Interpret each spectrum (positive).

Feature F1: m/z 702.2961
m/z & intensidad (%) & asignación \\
137.0593 & 5.7 & C8H9O2+ \\
151.0751 & 20.1 & C9H11O2+ \\
189.0908 & 7.2 & C12H13O2+ \\
219.1013 & 16.6 & C13H15O3+ \\
287.1277 & 26.0 & C17H19O4+ \\
313.1427 & 24.8 & C19H21O4+ \\
331.1535 & 100.0 & C19H23O5+ \\
343.1536 & 4.9 & C20H23O5+ \\
Annotation: Likely formula C32H44O16 ([M+NH4]+, ion C32H48NO16+). Class: 2-arylbenzofuran flavonoids. It comes off at 3.7 min.

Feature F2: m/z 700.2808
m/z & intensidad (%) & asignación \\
101.0240 & 5.0 &  \\
137.0596 & 100.0 & C8H9O2+ \\
161.0596 & 12.1 &  \\
175.0752 & 97.0 & C11H11O2+ \\
187.0751 & 20.2 & C12H11O2+ \\
205.0860 & 22.3 & C12H13O3+ \\
217.0855 & 6.8 & C13H13O3+ \\
235.0961 & 50.1 & C13H15O4+ \\
251.1083 & 8.8 &  \\
279.1004 & 17.6 &  \\
291.1007 & 10.4 & C19H15O3+ \\
311.1276 & 95.6 & C19H19O4+ \\
323.1273 & 37.7 & C20H19O4+ \\
341.1386 & 28.3 & C20H21O5+ \\
650.5620 & 6.7 &  \\
Annotation: Level 3: C32H42O16 | [M+NH4]+ | Pinoresinol diglucoside or isomer | COc1cc(C2OCC3C(c4ccc(OC5OC(CO)C(O)C(O)C5O)c(OC)c4)OCC23)ccc1OC1OC(CO)C(O)C(O)C1O. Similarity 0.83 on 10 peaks. It comes off at 3.7 min.

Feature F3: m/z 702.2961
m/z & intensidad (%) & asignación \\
137.0597 & 7.0 & C8H9O2+ \\
151.0753 & 19.5 & C9H11O2+ \\
163.0753 & 4.7 & C10H11O2+ \\
189.0908 & 10.3 & C12H13O2+ \\
219.1017 & 18.3 & C13H15O3+ \\
285.1113 & 4.9 & C17H17O4+ \\
287.1274 & 29.2 & C17H19O4+ \\
313.1431 & 30.5 & C19H21O4+ \\
331.1535 & 100.0 & C19H23O5+ \\
Annotation: Likely formula C32H44O16 ([M+NH4]+, ion C32H48NO16+). Class: 2-arylbenzofuran flavonoids. It comes off at 3.7 min.

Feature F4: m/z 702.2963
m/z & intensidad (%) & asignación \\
137.0596 & 5.9 & C8H9O2+ \\
151.0753 & 18.4 & C9H11O2+ \\
189.0901 & 9.1 & C12H13O2+ \\
219.1015 & 15.2 & C13H15O3+ \\
285.1112 & 5.3 &  \\
287.1275 & 27.7 & C17H19O4+ \\
313.1434 & 25.3 & C19H21O4+ \\
331.1536 & 100.0 & C19H23O5+ \\
Annotation: Likely formula C32H44O16 ([M+NH4]+, ion C32H48NO16+). Class: 2-arylbenzofuran flavonoids. It comes off at 3.7 min.

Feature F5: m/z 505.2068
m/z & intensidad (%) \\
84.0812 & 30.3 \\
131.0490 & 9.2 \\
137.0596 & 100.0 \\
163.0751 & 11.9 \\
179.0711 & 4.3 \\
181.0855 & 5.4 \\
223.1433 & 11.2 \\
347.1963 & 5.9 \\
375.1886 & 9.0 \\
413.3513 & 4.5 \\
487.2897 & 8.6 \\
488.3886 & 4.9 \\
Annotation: No confident match or formula. It comes off at 3.8 min.

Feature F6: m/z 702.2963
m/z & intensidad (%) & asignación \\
137.0599 & 12.8 & C8H9O2+ \\
151.0752 & 18.6 & C9H11O2+ \\
163.0751 & 4.3 & C10H11O2+ \\
189.0908 & 14.8 & C12H13O2+ \\
207.1012 & 5.0 & C12H15O3+ \\
219.1014 & 21.0 & C13H15O3+ \\
255.1011 & 4.4 & C16H15O3+ \\
285.1122 & 4.0 & C17H17O4+ \\
287.1273 & 30.6 & C17H19O4+ \\
313.1432 & 31.0 & C19H21O4+ \\
325.1429 & 5.5 & C20H21O4+ \\
331.1535 & 100.0 & C19H23O5+ \\
343.1517 & 5.9 &  \\
Annotation: Likely formula C32H44O16 ([M+NH4]+, ion C32H48NO16+). Class: 2-arylbenzofuran flavonoids. It comes off at 3.8 min.

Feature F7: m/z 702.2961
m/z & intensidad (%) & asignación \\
137.0594 & 8.2 & C8H9O2+ \\
151.0754 & 19.7 & C9H11O2+ \\
163.0752 & 4.8 & C10H11O2+ \\
189.0911 & 13.7 & C12H13O2+ \\
207.1008 & 4.9 & C12H15O3+ \\
219.1017 & 16.9 & C13H15O3+ \\
285.1118 & 6.4 & C17H17O4+ \\
287.1274 & 30.0 & C17H19O4+ \\
313.1432 & 29.7 & C19H21O4+ \\
331.1536 & 100.0 & C19H23O5+ \\
343.1542 & 5.0 & C20H23O5+ \\
Annotation: Likely formula C32H44O16 ([M+NH4]+, ion C32H48NO16+). Class: 2-arylbenzofuran flavonoids. It comes off at 3.8 min.

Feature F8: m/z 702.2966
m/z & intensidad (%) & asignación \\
137.0592 & 7.2 & C8H9O2+ \\
151.0755 & 9.4 & C9H11O2+ \\
163.0752 & 6.9 & C10H11O2+ \\
175.0746 & 10.5 & C11H11O2+ \\
189.0906 & 5.7 & C12H13O2+ \\
219.1008 & 5.9 & C13H15O3+ \\
287.1276 & 15.3 & C17H19O4+ \\
313.1430 & 18.6 & C19H21O4+ \\
331.1536 & 100.0 & C19H23O5+ \\
343.1525 & 4.9 &  \\
Annotation: Likely formula C32H44O16 ([M+NH4]+, ion C32H48NO16+). Class: 2-arylbenzofuran flavonoids. It comes off at 3.8 min.

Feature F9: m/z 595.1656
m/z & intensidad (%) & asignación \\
271.0588 & 12.4 &  \\
295.0605 & 16.7 & C17H11O5+ \\
307.0601 & 20.2 & C18H11O5+ \\
325.0705 & 64.0 & C18H13O6+ \\
337.0699 & 44.8 & C19H13O6+ \\
349.0694 & 19.8 &  \\
355.0807 & 32.8 & C19H15O7+ \\
379.0807 & 68.0 &  \\
391.0807 & 28.9 &  \\
403.0812 & 32.9 &  \\
409.0915 & 64.2 &  \\
421.0904 & 33.9 &  \\
427.1019 & 54.2 & C22H19O9+ \\
439.1020 & 44.1 &  \\
445.0981 & 7.6 & C18H21O13+ \\
457.1128 & 100.0 & C23H21O10+ \\
463.1033 & 10.9 & C25H19O9+ \\
475.1222 & 16.5 &  \\
481.1120 & 39.6 & C25H21O10+ \\
487.1055 & 8.5 &  \\
499.1216 & 18.5 &  \\
505.1111 & 8.0 &  \\
511.1220 & 19.0 &  \\
523.1238 & 23.0 & C27H23O11+ loss of H8O4 \\
529.1342 & 9.0 &  \\
541.1348 & 25.6 & C27H25O12+ loss of 3 H2O \\
559.1463 & 19.8 & C27H27O13+ loss of 2 H2O \\
577.1528 & 8.7 &  \\
Annotation: C27H30O15, seen as [M+H]+. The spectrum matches Vicenin 2, O=c1cc(-c2ccc(O)cc2)oc2c(C3OC(CO)C(O)C(O)C3O)c(O)c(C3OC(CO)C(O)C(O)C3O)c(O)c12 (MSI level 2). Compound class: Phenylpropanoids and polyketides / Flavonoids. It comes off at 3.8 min.

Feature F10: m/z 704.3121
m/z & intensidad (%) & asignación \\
137.0596 & 100.0 & C8H9O2+ \\
163.0752 & 10.7 & C10H11O2+ \\
177.0910 & 7.8 & C11H13O2+ \\
181.0858 & 28.6 & C10H13O3+ \\
221.1171 & 6.9 & C13H17O3+ \\
Annotation: Likely formula C32H46O16 ([M+NH4]+, ion C32H50NO16+). It comes off at 3.8 min.

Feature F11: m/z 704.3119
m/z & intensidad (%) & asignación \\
133.0646 & 5.1 & C9H9O+ \\
137.0596 & 100.0 & C8H9O2+ \\
163.0752 & 14.5 & C10H11O2+ \\
181.0857 & 26.9 & C10H13O3+ \\
295.1326 & 7.9 & C19H19O3+ \\
327.1588 & 15.2 & C20H23O4+ \\
Annotation: Likely formula C32H46O16 ([M+NH4]+, ion C32H50NO16+). Class: Lignan glycosides. It comes off at 3.9 min.
Ranked candidates for C32H46O16 [M+NH4]+: 0.30 Secoisolariciresinol diglucoside, COc1cc(CC(COC2OC(CO)C(O)C(O)C2O)C(COC2OC(CO)C(O)C(O)C2O)Cc2ccc(O)c(OC)c2)ccc1O; 0.05 COc1cc(CC(C)(OC2OC(CO)C(O)C(O)C2O)C(C)(Cc2ccc(O)c(OC)c2)OC2OC(CO)C(O)C(O)C2O)ccc1O; 0.65 other

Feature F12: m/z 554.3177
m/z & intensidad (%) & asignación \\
85.0293 & 6.7 & C4H5O2+ \\
99.0811 & 6.3 & C6H11O+ \\
107.0862 & 4.3 & C8H11+ \\
121.1018 & 7.2 & C9H13+ \\
145.0502 & 5.8 & C6H9O4+ \\
177.1636 & 100.0 & C13H21+ \\
195.1743 & 18.7 & C13H23O+ \\
213.1844 & 41.8 & C13H25O2+ \\
Annotation: Likely formula C25H44O12 ([M+NH4]+, ion C25H48NO12+). It comes off at 4.0 min.

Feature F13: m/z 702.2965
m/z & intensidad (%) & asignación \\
137.0595 & 13.4 & C8H9O2+ \\
151.0753 & 18.2 & C9H11O2+ \\
163.0749 & 6.6 & C10H11O2+ \\
189.0906 & 7.3 & C12H13O2+ \\
219.1013 & 9.9 & C13H15O3+ \\
285.1120 & 4.2 & C17H17O4+ \\
287.1273 & 26.0 & C17H19O4+ \\
313.1433 & 26.9 & C19H21O4+ \\
331.1535 & 100.0 & C19H23O5+ \\
Annotation: Likely formula C32H44O16 ([M+NH4]+, ion C32H48NO16+). Class: 2-arylbenzofuran flavonoids. It comes off at 4.0 min.

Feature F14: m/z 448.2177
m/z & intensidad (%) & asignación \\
57.0342 & 4.1 & C3H5O+ \\
59.0499 & 12.0 & C3H7O+ \\
71.0497 & 7.7 & C4H7O+ \\
77.0602 & 7.1 & C3H9O2+ \\
83.0496 & 9.6 & C5H7O+ \\
85.0289 & 100.0 & C4H5O2+ \\
85.0652 & 11.9 & C5H9O+ \\
87.0445 & 13.3 & C4H7O2+ \\
91.0546 & 13.0 & C7H7+ \\
99.0444 & 18.0 & C5H7O2+ \\
101.0600 & 7.3 & C5H9O2+ \\
111.0442 & 13.3 & C6H7O2+ \\
117.0547 & 6.1 & C5H9O3+ \\
129.0546 & 15.0 & C6H9O3+ \\
143.0702 & 16.5 & C7H11O3+ \\
161.0806 & 85.4 & C7H13O4+ \\
178.1073 & 6.8 & C7H16NO4+ \\
Annotation: Likely formula C20H30O10 ([M+NH4]+, ion C20H34NO10+). Class: Organooxygen compounds. It comes off at 4.0 min.

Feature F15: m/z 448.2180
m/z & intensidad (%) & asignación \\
57.0342 & 4.5 & C3H5O+ \\
59.0498 & 11.6 & C3H7O+ \\
71.0497 & 7.6 & C4H7O+ \\
77.0602 & 6.7 & C3H9O2+ \\
83.0496 & 9.8 & C5H7O+ \\
85.0289 & 100.0 & C4H5O2+ \\
85.0652 & 10.5 & C5H9O+ \\
87.0445 & 14.2 & C4H7O2+ \\
91.0546 & 12.8 & C7H7+ \\
99.0444 & 17.9 & C5H7O2+ \\
101.0599 & 7.5 & C5H9O2+ \\
111.0442 & 12.6 & C6H7O2+ \\
117.0547 & 6.4 & C5H9O3+ \\
129.0546 & 15.2 & C6H9O3+ \\
143.0702 & 17.1 & C7H11O3+ \\
161.0806 & 93.4 & C7H13O4+ \\
178.1072 & 6.8 & C7H16NO4+ \\
Annotation: Likely formula C20H30O10 ([M+NH4]+, ion C20H34NO10+). Class: Organooxygen compounds. It comes off at 4.1 min.

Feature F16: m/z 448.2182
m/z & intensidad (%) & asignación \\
57.0341 & 4.8 & C3H5O+ \\
59.0498 & 11.7 & C3H7O+ \\
71.0498 & 7.3 & C4H7O+ \\
77.0600 & 7.4 & C3H9O2+ \\
83.0495 & 9.6 & C5H7O+ \\
85.0289 & 100.0 & C4H5O2+ \\
85.0652 & 11.0 & C5H9O+ \\
87.0445 & 13.8 & C4H7O2+ \\
91.0545 & 10.9 & C7H7+ \\
99.0443 & 17.7 & C5H7O2+ \\
101.0599 & 7.4 & C5H9O2+ \\
111.0443 & 11.6 & C6H7O2+ \\
117.0547 & 7.4 & C5H9O3+ \\
129.0546 & 14.7 & C6H9O3+ \\
143.0702 & 19.1 & C7H11O3+ \\
160.0968 & 4.3 & C7H14NO3+ \\
161.0806 & 87.8 & C7H13O4+ \\
178.1071 & 7.1 & C7H16NO4+ \\
Annotation: Likely formula C20H30O10 ([M+NH4]+, ion C20H34NO10+). It comes off at 4.1 min.

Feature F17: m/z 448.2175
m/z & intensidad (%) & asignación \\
59.0498 & 11.0 & C3H7O+ \\
71.0498 & 5.0 & C4H7O+ \\
77.0600 & 5.5 & C3H9O2+ \\
83.0498 & 7.2 & C5H7O+ \\
85.0289 & 100.0 & C4H5O2+ \\
85.0652 & 11.3 & C5H9O+ \\
87.0445 & 13.4 & C4H7O2+ \\
91.0547 & 11.3 & C7H7+ \\
97.0289 & 5.0 & C5H5O2+ \\
99.0443 & 17.3 & C5H7O2+ \\
101.0600 & 8.7 & C5H9O2+ \\
111.0445 & 13.4 & C6H7O2+ \\
117.0549 & 7.3 & C5H9O3+ \\
129.0546 & 15.5 & C6H9O3+ \\
143.0699 & 20.7 & C7H11O3+ \\
161.0807 & 86.3 & C7H13O4+ \\
178.1071 & 7.8 & C7H16NO4+ \\
233.1528 & 10.5 & C15H21O2+ \\
251.1642 & 7.2 & C15H23O3+ \\
448.2162 & 4.4 & C20H34NO10+ precursor \\
Annotation: Likely formula C20H30O10 ([M+NH4]+, ion C20H34NO10+). Class: Organooxygen compounds. It comes off at 4.1 min.

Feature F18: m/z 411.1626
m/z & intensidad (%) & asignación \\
203.0524 & 58.8 & C6H12NaO6+ \\
213.0884 & 5.8 & C12H14NaO2+ \\
231.0989 & 46.5 & C12H16NaO3+ \\
411.1610 & 100.0 & C18H28NaO9+ precursor \\
Annotation: Likely formula C18H28O9 ([M+Na]+, ion C18H28NaO9+). It comes off at 4.1 min.
Ranked candidates for C18H28O9 [M+Na]+: 0.07 beta-Glucopyranosyl-11-hydroxyjasmonic acid, CC(C=CCC1C(=O)CCC1CC(=O)O)OC1OC(CO)C(O)C(O)C1O; 0.05 CC=CC(CC1C(=O)CCC1CC(=O)O)OC1OC(CO)C(O)C(O)C1O; 0.88 other

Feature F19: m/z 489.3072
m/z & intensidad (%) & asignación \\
84.0813 & 100.0 & C5H10N+ \\
129.1021 & 10.0 & C6H13N2O+ \\
223.1439 & 47.1 & C12H19N2O2+ \\
331.2013 & 13.8 & C19H27N2O3+ \\
336.2278 & 27.4 & C18H30N3O3+ \\
358.2114 & 11.6 &  \\
359.1958 & 16.9 & C20H27N2O4+ \\
471.2961 & 22.2 & C26H39N4O4+ loss of H2O \\
489.3076 & 13.8 & C26H41N4O5+ precursor \\
Annotation: Likely formula C26H40N4O5 ([M+H]+, ion C26H41N4O5+). Class: Carboxylic acids and derivatives. It comes off at 4.2 min.
Ranked candidates for C26H40N4O5 [M+H]+: 0.09 CC(C)CC1NC(=O)C(NC(=O)C2CCCN2C)C(C(C)C)Oc2ccc(cc2)C(O)CNC1=O (in silico); 0.03 CCC(C)C1NC(=O)C(NC(=O)C(N)C(C)(O)CC)C(C(C)C)Oc2ccc(cc2)C=CNC1=O (in silico); 0.88 other

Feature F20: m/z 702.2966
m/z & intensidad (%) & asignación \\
137.0599 & 15.1 & C8H9O2+ \\
151.0753 & 14.4 & C9H11O2+ \\
161.0596 & 5.1 & C10H9O2+ \\
163.0751 & 75.7 & C10H11O2+ \\
175.0755 & 4.6 & C11H11O2+ \\
177.0909 & 100.0 & C11H13O2+ \\
189.0908 & 6.8 & C12H13O2+ \\
195.1004 & 5.3 &  \\
221.1171 & 47.7 & C13H17O3+ \\
287.1270 & 21.0 & C17H19O4+ \\
311.1265 & 5.4 &  \\
313.1418 & 22.4 &  \\
331.1534 & 75.8 & C19H23O5+ \\
343.1555 & 13.0 &  \\
Annotation: Likely formula C32H44O16 ([M+NH4]+, ion C32H48NO16+). It comes off at 4.3 min.

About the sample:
Sample origin: Dioon edule
MS platform: Orbitrap Fusion
Sample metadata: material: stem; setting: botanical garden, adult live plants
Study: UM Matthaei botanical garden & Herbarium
